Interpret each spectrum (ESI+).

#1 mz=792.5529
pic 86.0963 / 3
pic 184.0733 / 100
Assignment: Ion formula probably C45H79NO8P+. RT 533 s. Collision energy 30.

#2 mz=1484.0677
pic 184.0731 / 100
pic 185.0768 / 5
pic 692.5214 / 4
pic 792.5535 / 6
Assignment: Ion formula probably C82H153N2O16P2+. RT 534 s. Collision energy 30.

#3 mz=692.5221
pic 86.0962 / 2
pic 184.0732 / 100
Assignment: C37H75NO8P+; most likely C37H74NO8P as [M+H]+. No structure assigned. (p = 0.99). RT 538 s. Collision energy 30.

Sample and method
Organism or sample type: Caenorhabditis elegans
Acquired on: Thermo Orbitrap ID-X Tribrid
Study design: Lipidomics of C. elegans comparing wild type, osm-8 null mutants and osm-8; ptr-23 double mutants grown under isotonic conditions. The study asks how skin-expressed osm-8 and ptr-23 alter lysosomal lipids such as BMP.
Sample metadata: method: positive mode lipidomics, C18; medium: NGM plates with OP50, 51 mM NaCl; time: day 1 adult; material: whole worms (day 1 adults); genotype: wild type
Data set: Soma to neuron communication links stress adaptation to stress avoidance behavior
